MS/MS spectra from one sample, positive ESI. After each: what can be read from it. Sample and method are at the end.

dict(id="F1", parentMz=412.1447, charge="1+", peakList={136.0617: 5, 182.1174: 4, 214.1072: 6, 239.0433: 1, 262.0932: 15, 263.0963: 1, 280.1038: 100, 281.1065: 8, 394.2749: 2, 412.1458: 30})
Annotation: C16H22N5O8+; most likely C16H21N5O8 as [M+H]+. No structure assigned. Likely class: Purine nucleosides. (p = 0.95). Eluted at 0.3 min.
Fragment ions: 136.0617 C5H6N5+ | 214.1072 C10H16NO4+ (loss of C6H6N4O4) | 262.0932 C11H12N5O3+ (loss of C5H10O5) | 280.1038 C11H14N5O4+ (loss of C5H8O4) | 412.1458 C16H22N5O8+ precursor
Chance of each structure for C16H21N5O8 [M+H]+: O=C(O)CCCC(Nc1ncnc2c1ncn2C1OC(CO)C(O)C1O)C(=O)O (in silico), p=0.16 | CC1(C(=O)[O-])Nc2c3ncn(C4OC(CO)C(O)C4O)c3nc[n+]2C(C)(O)C1O, p=0.08 | other, p=0.76

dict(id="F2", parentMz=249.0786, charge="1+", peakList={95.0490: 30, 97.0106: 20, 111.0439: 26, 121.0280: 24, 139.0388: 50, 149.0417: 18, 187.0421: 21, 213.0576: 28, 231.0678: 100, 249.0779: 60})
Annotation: Ion formula probably C10H17O5S+. (p = 0.63). Eluted at 0.4 min.
Fragment ions: 95.0490 C6H7O+ (loss of C4H10O4S) | 97.0106 C5H5S+ (loss of C5H12O5) | 111.0439 C6H7O2+ (loss of C4H10O3S) | 121.0280 C7H5O2+ (loss of C3H12O3S) | 139.0388 C7H7O3+ (loss of C3H10O2S) | 149.0417 C9H9S+ (loss of CH8O5) | 187.0421 C8H11O3S+ (loss of C2H6O2) | 213.0576 C10H13O3S+ (loss of 2 H2O) | 231.0678 C10H15O4S+ (loss of H2O) | 249.0779 C10H17O5S+ precursor

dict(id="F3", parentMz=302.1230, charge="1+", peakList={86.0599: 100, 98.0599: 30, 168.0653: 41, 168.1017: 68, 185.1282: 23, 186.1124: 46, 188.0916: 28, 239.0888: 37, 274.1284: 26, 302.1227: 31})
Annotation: Composition C13H20NO7+; not identified further. (p = 0.96). Eluted at 0.4 min.
Fragment ions: 86.0599 C4H8NO+ | 98.0599 C5H8NO+ | 168.0653 C8H10NO3+ (loss of C5H10O4) | 168.1017 C9H14NO2+ (loss of C4H6O5) | 186.1124 C9H16NO3+ (loss of C4H4O4) | 188.0916 C8H14NO4+ (loss of C5H6O3) | 274.1284 C12H20NO6+ (loss of CO) | 302.1227 C13H20NO7+ precursor

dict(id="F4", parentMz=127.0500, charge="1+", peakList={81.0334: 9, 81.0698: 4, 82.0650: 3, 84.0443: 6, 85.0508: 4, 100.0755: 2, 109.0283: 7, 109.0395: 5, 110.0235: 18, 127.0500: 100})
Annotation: C5H7N2O2+; most likely C5H6N2O2 as [M+H]+. No structure assigned. (p = 0.99). Eluted at 0.5 min.
Fragment ions: 84.0443 C4H6NO+ (loss of HNCO) | 109.0395 C5H5N2O+ (loss of H2O) | 110.0235 C5H4NO2+ (loss of NH3) | 127.0500 C5H7N2O2+ precursor
Chance of each structure for C5H6N2O2 [M+H]+: Thymine, Cc1cnc(O)nc1O, p=0.15 | other, p=0.85

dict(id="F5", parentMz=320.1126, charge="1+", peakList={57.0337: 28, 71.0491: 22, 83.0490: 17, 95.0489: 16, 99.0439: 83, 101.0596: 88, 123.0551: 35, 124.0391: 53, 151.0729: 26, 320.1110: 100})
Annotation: Composition C16H18NO6+; not identified further. (p = 0.98). Eluted at 0.5 min.
Fragment ions: 57.0337 C3H5O+ | 71.0491 C4H7O+ | 83.0490 C5H7O+ | 95.0489 C6H7O+ | 99.0439 C5H7O2+ | 101.0596 C5H9O2+ | 124.0391 C6H6NO2+ (loss of C10H12O4) | 320.1110 C16H18NO6+ precursor

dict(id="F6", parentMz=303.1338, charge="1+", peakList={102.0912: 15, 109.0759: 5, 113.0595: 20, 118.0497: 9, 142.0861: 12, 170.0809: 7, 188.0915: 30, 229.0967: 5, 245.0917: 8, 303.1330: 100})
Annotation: C16H19N2O4+; most likely C16H18N2O4 as [M+H]+. No structure assigned. (p = 0.78). Eluted at 0.6 min.
Fragment ions: 102.0912 C5H12NO+ | 109.0759 C6H9N2+ (loss of C10H10O4) | 113.0595 C6H9O2+ (loss of C10H10N2O2) | 118.0497 C4H8NO3+ (loss of C12H11NO) | 142.0861 C7H12NO2+ (loss of C9H7NO2) | 170.0809 C8H12NO3+ (loss of C8H7NO) | 188.0915 C8H14NO4+ (loss of C8H5N) | 229.0967 C13H13N2O2+ (loss of C3H6O2) | 245.0917 C13H13N2O3+ (loss of C3H6O) | 303.1330 C16H19N2O4+ precursor

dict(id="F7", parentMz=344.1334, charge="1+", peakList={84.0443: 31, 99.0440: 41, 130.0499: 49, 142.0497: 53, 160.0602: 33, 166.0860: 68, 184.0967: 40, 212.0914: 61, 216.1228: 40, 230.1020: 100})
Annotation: Composition C15H22NO8+; not identified further. (p = 0.98). Eluted at 0.8 min.
Fragment ions: 84.0443 C4H6NO+ | 99.0440 C5H7O2+ | 130.0499 C5H8NO3+ | 142.0497 C6H8NO3+ | 160.0602 C6H10NO4+ (loss of C9H12O4) | 166.0860 C9H12NO2+ (loss of C6H10O6) | 184.0967 C9H14NO3+ (loss of C6H8O5) | 212.0914 C10H14NO4+ (loss of C5H8O4) | 216.1228 C10H18NO4+ (loss of C5H4O4) | 230.1020 C10H16NO5+ (loss of C5H6O3)

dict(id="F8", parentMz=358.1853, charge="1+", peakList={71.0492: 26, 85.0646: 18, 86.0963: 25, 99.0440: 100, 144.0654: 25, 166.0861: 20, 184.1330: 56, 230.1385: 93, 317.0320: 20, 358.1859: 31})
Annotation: Composition C17H28NO7+; not identified further. (p = 0.97). Eluted at 1.3 min.
Fragment ions: 71.0492 C4H7O+ | 85.0646 C5H9O+ | 86.0963 C5H12N+ | 99.0440 C5H7O2+ | 144.0654 C6H10NO3+ | 166.0861 C9H12NO2+ (loss of C8H16O5) | 184.1330 C10H18NO2+ (loss of C7H10O5) | 230.1385 C11H20NO4+ (loss of C6H8O3) | 358.1859 C17H28NO7+ precursor

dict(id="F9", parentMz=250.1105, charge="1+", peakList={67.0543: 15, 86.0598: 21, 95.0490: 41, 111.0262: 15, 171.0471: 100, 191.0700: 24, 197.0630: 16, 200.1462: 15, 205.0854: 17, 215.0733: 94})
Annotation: Composition C10H20NO4S+; not identified further. (p = 0.93). Eluted at 1.3 min.
Fragment ions: 67.0543 C5H7+ (loss of C5H13NO4S) | 95.0490 C6H7O+ (loss of C4H13NO3S) | 111.0262 C6H7S+ (loss of C4H13NO4) | 171.0471 C8H11O2S+ (loss of C2H9NO2) | 197.0630 C10H13O2S+ (loss of 2 H2O + NH3) | 215.0733 C10H15O3S+ (loss of H2O + NH3)

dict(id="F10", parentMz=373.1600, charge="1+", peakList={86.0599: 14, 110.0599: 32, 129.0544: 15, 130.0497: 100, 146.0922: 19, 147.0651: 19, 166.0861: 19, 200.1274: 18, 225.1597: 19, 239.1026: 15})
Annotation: Ion formula probably C16H25N2O8+. (p = 0.89). Eluted at 1.8 min.
Fragment ions: 86.0599 C4H8NO+ | 110.0599 C6H8NO+ | 129.0544 C6H9O3+ | 130.0497 C5H8NO3+ | 147.0651 C6H11O4+ | 166.0861 C9H12NO2+ | 200.1274 C10H18NO3+ (loss of C6H7NO5) | 225.1597 C12H21N2O2+ (loss of C4H4O6) | 239.1026 C11H15N2O4+ (loss of C5H10O4)

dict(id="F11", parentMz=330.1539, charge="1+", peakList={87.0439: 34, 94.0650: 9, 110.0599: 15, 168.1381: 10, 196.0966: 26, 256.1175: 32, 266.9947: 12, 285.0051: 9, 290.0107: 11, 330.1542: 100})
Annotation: Composition C15H24NO7+; not identified further. (p = 0.98). Eluted at 2.2 min.
Fragment ions: 87.0439 C4H7O2+ | 94.0650 C6H8N+ | 110.0599 C6H8NO+ | 168.1381 C10H18NO+ (loss of C5H6O6) | 196.0966 C10H14NO3+ (loss of C5H10O4) | 256.1175 C12H18NO5+ (loss of C3H6O2) | 330.1542 C15H24NO7+ precursor

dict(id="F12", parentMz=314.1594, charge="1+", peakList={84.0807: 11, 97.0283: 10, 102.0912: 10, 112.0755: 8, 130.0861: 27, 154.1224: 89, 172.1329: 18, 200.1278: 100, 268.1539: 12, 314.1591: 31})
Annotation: C15H24NO6+; most likely C15H23NO6 as [M+H]+. No structure assigned. Likely class: Carboxylic acids and derivatives. (p = 0.97). Eluted at 2.6 min.
Fragment ions: 84.0807 C5H10N+ | 97.0283 C5H5O2+ | 102.0912 C5H12NO+ | 112.0755 C6H10NO+ | 130.0861 C6H12NO2+ (loss of C9H12O4) | 154.1224 C9H16NO+ (loss of C6H8O5) | 172.1329 C9H18NO2+ (loss of C6H6O4) | 200.1278 C10H18NO3+ (loss of C5H6O3) | 268.1539 C14H22NO4+ (loss of CH2O2) | 314.1591 C15H24NO6+ precursor

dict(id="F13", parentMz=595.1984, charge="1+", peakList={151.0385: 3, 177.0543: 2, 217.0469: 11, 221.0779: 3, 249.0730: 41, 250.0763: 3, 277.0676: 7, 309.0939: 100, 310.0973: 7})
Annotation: Composition C26H36NaO14+; not identified further. (p = 0.99). Eluted at 2.7 min.
Fragment ions: 217.0469 C10H10NaO4+ | 249.0730 C11H14NaO5+ | 277.0676 C12H14NaO6+ | 309.0939 C13H18NaO7+

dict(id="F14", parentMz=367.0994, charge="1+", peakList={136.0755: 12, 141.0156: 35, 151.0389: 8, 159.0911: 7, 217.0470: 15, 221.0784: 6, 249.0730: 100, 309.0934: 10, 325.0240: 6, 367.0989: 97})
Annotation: C15H20NaO9+; most likely C15H20O9 as [M+Na]+. No structure assigned. (p = 0.99). Eluted at 2.7 min.
Fragment ions: 141.0156 C4H6NaO4+ | 151.0389 C8H7O3+ | 217.0470 C10H10NaO4+ (loss of C5H10O5) | 221.0784 C10H14NaO4+ (loss of C5H6O5) | 249.0730 C11H14NaO5+ (loss of C4H6O4) | 309.0934 C13H18NaO7+ (loss of C2H2O2) | 367.0989 C15H20NaO9+ precursor

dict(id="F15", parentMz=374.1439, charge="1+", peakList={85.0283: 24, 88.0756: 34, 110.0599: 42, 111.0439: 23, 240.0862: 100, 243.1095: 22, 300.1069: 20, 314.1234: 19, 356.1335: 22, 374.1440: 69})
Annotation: C16H24NO9+; most likely C16H23NO9 as [M+H]+. No structure assigned. (p = 0.82). Eluted at 2.8 min.
Fragment ions: 85.0283 C4H5O2+ | 88.0756 C4H10NO+ | 110.0599 C6H8NO+ | 111.0439 C6H7O2+ | 240.0862 C11H14NO5+ (loss of C5H10O4) | 243.1095 C11H17NO5+• | 300.1069 C13H18NO7+ (loss of C3H6O2) | 314.1234 C14H20NO7+ (loss of C2H4O2) | 356.1335 C16H22NO8+ (loss of H2O) | 374.1440 C16H24NO9+ precursor

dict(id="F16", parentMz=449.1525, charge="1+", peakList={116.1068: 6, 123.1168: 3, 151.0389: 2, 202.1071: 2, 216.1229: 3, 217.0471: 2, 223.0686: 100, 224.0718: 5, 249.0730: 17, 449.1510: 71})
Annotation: No annotation. Eluted at 3.3 min.

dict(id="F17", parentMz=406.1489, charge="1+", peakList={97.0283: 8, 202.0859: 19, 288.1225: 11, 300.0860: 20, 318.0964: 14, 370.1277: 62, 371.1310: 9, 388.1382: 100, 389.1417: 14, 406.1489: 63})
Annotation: C20H24NO8+; most likely C20H23NO8 as [M+H]+. No structure assigned. (p = 0.81). Eluted at 3.4 min.
Fragment ions: 97.0283 C5H5O2+ | 202.0859 C12H12NO2+ | 288.1225 C16H18NO4+ (loss of C4H6O4) | 300.0860 C16H14NO5+ (loss of C4H10O3) | 318.0964 C16H16NO6+ (loss of C4H8O2) | 370.1277 C20H20NO6+ (loss of 2 H2O) | 388.1382 C20H22NO7+ (loss of H2O) | 406.1489 C20H24NO8+ precursor

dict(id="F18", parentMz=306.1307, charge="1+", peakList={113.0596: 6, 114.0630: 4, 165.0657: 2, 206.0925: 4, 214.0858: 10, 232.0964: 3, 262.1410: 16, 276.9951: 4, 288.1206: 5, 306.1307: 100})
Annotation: C14H21NNaO5+; most likely C14H21NO5 as [M+Na]+. No structure assigned. (p = 0.90). Eluted at 3.5 min.
Fragment ions: 113.0596 C6H9O2+ (loss of C8H12NNaO3) | 206.0925 C12H14O3+• | 214.0858 C13H12NO2+ (loss of CH9NaO3) | 232.0964 C13H14NO3+ (loss of CH7NaO2) | 262.1410 C13H21NNaO3+ (loss of CO2) | 288.1206 C14H19NNaO4+ (loss of H2O) | 306.1307 C14H21NNaO5+ precursor

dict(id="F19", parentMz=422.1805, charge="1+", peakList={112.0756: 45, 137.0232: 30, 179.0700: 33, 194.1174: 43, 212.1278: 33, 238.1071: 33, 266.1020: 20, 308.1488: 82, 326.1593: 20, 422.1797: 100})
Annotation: Ion formula probably C21H28NO8+. (p = 0.63). Eluted at 3.5 min.
Fragment ions: 112.0756 C6H10NO+ | 137.0232 C7H5O3+ | 179.0700 C10H11O3+ | 194.1174 C11H16NO2+ | 212.1278 C11H18NO3+ | 238.1071 C12H16NO4+ (loss of C9H12O4) | 266.1020 C13H16NO5+ (loss of C8H12O3) | 308.1488 C16H22NO5+ (loss of C5H6O3) | 326.1593 C16H24NO6+ (loss of C5H4O2) | 422.1797 C21H28NO8+ precursor

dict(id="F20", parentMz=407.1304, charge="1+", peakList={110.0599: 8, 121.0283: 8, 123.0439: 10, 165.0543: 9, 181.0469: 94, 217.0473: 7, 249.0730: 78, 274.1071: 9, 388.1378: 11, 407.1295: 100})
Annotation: C18H24NaO9+; most likely C18H24O9 as [M+Na]+. No structure assigned. Likely class: Prenol lipids. (p = 0.99). Eluted at 3.5 min.
Fragment ions: 121.0283 C7H5O2+ | 123.0439 C7H7O2+ | 165.0543 C9H9O3+ | 181.0469 C7H10NaO4+ | 217.0473 C10H10NaO4+ (loss of C8H14O5) | 249.0730 C11H14NaO5+ (loss of C7H10O4) | 407.1295 C18H24NaO9+ precursor

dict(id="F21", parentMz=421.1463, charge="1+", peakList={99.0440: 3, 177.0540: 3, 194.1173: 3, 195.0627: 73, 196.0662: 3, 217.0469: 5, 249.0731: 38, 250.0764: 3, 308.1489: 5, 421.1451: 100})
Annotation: C19H26NaO9+; most likely C19H26O9 as [M+Na]+. No structure assigned. (p = 0.99). Eluted at 3.5 min.
Fragment ions: 177.0540 C10H9O3+ | 195.0627 C8H12NaO4+ | 217.0469 C10H10NaO4+ | 249.0731 C11H14NaO5+ (loss of C8H12O4) | 421.1451 C19H26NaO9+ precursor

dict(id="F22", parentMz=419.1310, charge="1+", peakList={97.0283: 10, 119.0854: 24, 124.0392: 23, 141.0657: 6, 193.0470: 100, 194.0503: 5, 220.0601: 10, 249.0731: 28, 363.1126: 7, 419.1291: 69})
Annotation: C19H24NaO9+; most likely C19H24O9 as [M+Na]+. No structure assigned. (p = 0.96). Eluted at 3.9 min.
Fragment ions: 97.0283 C5H5O2+ | 119.0854 C9H11+ | 193.0470 C8H10NaO4+ | 249.0731 C11H14NaO5+ (loss of C8H10O4) | 419.1291 C19H24NaO9+ precursor

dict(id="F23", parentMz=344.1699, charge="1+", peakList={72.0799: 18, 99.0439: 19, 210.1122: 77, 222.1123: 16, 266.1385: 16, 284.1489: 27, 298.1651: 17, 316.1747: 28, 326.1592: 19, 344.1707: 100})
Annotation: Composition C16H26NO7+; not identified further. (p = 1.00). Eluted at 3.9 min.
Fragment ions: 72.0799 C4H10N+ | 99.0439 C5H7O2+ | 210.1122 C11H16NO3+ (loss of C5H10O4) | 222.1123 C12H16NO3+ (loss of C4H10O4) | 266.1385 C14H20NO4+ (loss of C2H6O3) | 284.1489 C14H22NO5+ (loss of C2H4O2) | 298.1651 C15H24NO5+ (loss of CH2O2) | 316.1747 C15H26NO6+ (loss of CO) | 326.1592 C16H24NO6+ (loss of H2O) | 344.1707 C16H26NO7+ precursor

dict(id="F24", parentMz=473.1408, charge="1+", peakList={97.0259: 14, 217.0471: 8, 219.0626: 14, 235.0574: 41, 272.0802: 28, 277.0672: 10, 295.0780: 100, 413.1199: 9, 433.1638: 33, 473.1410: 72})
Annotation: C22H26NaO10+; most likely C22H26O10 as [M+Na]+. No structure assigned. (p = 0.96). Eluted at 4.0 min.
Fragment ions: 97.0259 C3H6NaO2+ | 217.0471 C10H10NaO4+ | 219.0626 C10H12NaO4+ | 235.0574 C10H12NaO5+ | 277.0672 C12H14NaO6+ (loss of C10H12O4) | 295.0780 C12H16NaO7+ (loss of C10H10O3) | 413.1199 C20H22NaO8+ (loss of C2H4O2) | 473.1410 C22H26NaO10+ precursor

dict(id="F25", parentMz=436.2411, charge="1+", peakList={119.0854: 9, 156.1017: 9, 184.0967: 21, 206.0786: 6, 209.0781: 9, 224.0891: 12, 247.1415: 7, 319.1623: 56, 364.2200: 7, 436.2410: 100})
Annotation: C20H35N3NaO6+; most likely C20H35N3O6 as [M+Na]+. No structure assigned. (p = 0.96). Eluted at 4.0 min.
Fragment ions: 119.0854 C9H11+ | 156.1017 C8H14NO2+ | 184.0967 C9H14NO3+ | 206.0786 C9H13NNaO3+ | 209.0781 C9H14NaO4+ | 224.0891 C9H15NNaO4+ | 247.1415 C12H20N2NaO2+ (loss of C8H15NO4) | 319.1623 C15H24N2NaO4+ (loss of C5H11NO2) | 364.2200 C17H31N3NaO4+ (loss of C3H4O2) | 436.2410 C20H35N3NaO6+ precursor

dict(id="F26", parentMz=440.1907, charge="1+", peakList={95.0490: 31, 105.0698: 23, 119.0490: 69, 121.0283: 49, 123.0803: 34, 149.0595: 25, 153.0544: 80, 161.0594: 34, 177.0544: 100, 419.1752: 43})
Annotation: C21H30NO9+; most likely C21H26O9 as [M+NH4]+. No structure assigned. (p = 0.97). Eluted at 4.0 min.
Fragment ions: 95.0490 C6H7O+ | 105.0698 C8H9+ | 119.0490 C8H7O+ | 121.0283 C7H5O2+ | 123.0803 C8H11O+ | 149.0595 C9H9O2+ | 153.0544 C8H9O3+ | 161.0594 C10H9O2+ | 177.0544 C10H9O3+

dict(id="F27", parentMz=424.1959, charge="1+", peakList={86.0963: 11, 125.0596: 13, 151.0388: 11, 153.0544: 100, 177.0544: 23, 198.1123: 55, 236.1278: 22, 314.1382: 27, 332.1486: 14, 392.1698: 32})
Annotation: Composition C21H30NO8+; not identified further. (p = 0.99). Eluted at 4.1 min.
Fragment ions: 86.0963 C5H12N+ | 125.0596 C7H9O2+ | 151.0388 C8H7O3+ | 153.0544 C8H9O3+ | 177.0544 C10H9O3+ | 198.1123 C10H16NO3+ | 236.1278 C13H18NO3+ (loss of C8H12O5) | 314.1382 C18H20NO4+ (loss of C3H10O4) | 332.1486 C18H22NO5+ (loss of C3H8O3) | 392.1698 C20H26NO7+ (loss of CH4O)

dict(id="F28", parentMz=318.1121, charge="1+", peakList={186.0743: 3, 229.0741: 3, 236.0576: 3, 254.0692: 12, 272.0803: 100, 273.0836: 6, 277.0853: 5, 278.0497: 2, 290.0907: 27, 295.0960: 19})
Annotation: Unknown. Eluted at 4.1 min.

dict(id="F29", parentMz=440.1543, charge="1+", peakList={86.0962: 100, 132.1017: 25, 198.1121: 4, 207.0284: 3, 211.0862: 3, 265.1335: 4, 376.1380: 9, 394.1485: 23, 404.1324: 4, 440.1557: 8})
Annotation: C20H26NO10+; most likely C20H25NO10 as [M+H]+. No structure assigned. Likely class: Carboxylic acids and derivatives. (p = 0.94). Eluted at 4.2 min.
Fragment ions: 86.0962 C5H12N+ | 132.1017 C6H14NO2+ | 198.1121 C10H16NO3+ | 376.1380 C19H22NO7+ (loss of CH2O2 + H2O) | 394.1485 C19H24NO8+ (loss of CH2O2) | 404.1324 C20H22NO8+ (loss of 2 H2O) | 440.1557 C20H26NO10+ precursor

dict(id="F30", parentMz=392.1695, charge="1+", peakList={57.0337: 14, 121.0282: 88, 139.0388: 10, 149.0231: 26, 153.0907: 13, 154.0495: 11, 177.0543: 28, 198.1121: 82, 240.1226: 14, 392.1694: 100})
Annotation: C20H26NO7+; most likely C20H25NO7 as [M+H]+. No structure assigned. (p = 0.93). Eluted at 4.2 min.
Fragment ions: 57.0337 C3H5O+ | 121.0282 C7H5O2+ | 139.0388 C7H7O3+ | 149.0231 C8H5O3+ | 153.0907 C9H13O2+ | 154.0495 C7H8NO3+ | 177.0543 C10H9O3+ | 198.1121 C10H16NO3+ (loss of C10H10O4) | 240.1226 C12H18NO4+ (loss of C8H8O3) | 392.1694 C20H26NO7+ precursor

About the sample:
Species: Alternaria
MS platform: Q Exactive
Time: 3 weeks
Extract: ethyl acetate
Method: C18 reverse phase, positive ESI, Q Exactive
Material: fungal culture extract
Study: Chemical and Genetic Fungal Diversity
Repository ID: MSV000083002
